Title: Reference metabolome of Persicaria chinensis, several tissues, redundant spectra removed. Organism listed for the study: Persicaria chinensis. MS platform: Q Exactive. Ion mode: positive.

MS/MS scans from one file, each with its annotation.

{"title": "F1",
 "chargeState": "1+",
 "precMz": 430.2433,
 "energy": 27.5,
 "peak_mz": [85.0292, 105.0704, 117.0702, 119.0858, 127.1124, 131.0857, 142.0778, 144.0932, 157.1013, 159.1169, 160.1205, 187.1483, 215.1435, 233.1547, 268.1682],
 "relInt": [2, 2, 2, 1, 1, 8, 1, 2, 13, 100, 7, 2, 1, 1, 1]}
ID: Likely formula C21H32O8 ([M+NH4]+, ion C21H36NO8+).
Annotated peaks: 131.0857 C10H11+; 157.1013 C12H13+; 159.1169 C12H15+
Candidates for C21H32O8 [M+NH4]+, with the chance of each: sonchuside A, CC1=CCC(OC2OC(CO)C(O)C(O)C2O)C(C)=CC2OC(=O)C(C)C2CC1: 16%; none of these: 84%

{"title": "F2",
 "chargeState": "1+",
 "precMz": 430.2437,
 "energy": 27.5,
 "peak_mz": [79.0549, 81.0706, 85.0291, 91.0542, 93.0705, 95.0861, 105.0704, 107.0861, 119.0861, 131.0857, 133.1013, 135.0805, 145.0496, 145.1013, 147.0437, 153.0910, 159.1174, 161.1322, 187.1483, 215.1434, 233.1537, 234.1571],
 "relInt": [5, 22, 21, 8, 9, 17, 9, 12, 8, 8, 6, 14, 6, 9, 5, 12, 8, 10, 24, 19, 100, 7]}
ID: Likely formula C21H32O8 ([M+NH4]+, ion C21H36NO8+).
Annotated peaks: 79.0549 C6H7+; 81.0706 C6H9+; 85.0291 C4H5O2+; 91.0542 C7H7+; 93.0705 C7H9+; 95.0861 C7H11+; 105.0704 C8H9+; 107.0861 C8H11+; 119.0861 C9H11+; 131.0857 C10H11+; 133.1013 C10H13+; 135.0805 C9H11O+; 145.0496 C6H9O4+; 145.1013 C11H13+; 147.0437 C9H7O2+; 153.0910 C9H13O2+; 159.1174 C12H15+; 161.1322 C12H17+; 187.1483 C14H19+; 215.1434 C15H19O+; 233.1537 C15H21O2+ (C6H15NO6 lost)

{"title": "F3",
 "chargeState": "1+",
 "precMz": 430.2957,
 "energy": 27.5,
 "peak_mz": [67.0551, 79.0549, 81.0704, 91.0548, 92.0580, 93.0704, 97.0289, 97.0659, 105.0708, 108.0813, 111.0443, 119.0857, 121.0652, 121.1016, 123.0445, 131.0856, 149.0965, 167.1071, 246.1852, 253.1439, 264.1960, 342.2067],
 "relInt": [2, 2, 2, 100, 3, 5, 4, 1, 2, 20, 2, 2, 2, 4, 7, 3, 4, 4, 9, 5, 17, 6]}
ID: Ion formula C26H40NO4+; adduct and structure open.
Annotated peaks: 91.0548 C7H7+; 93.0704 C7H9+; 97.0289 C5H5O2+; 108.0813 C7H10N+; 123.0445 C7H7O2+; 149.0965 C10H13O+; 246.1852 C16H24NO+ (C10H16O3 lost); 253.1439 C14H21O4+ (C12H19N lost); 264.1960 C16H26NO2+ (C10H14O2 lost); 342.2067 C21H28NO3+ (C5H12O lost)
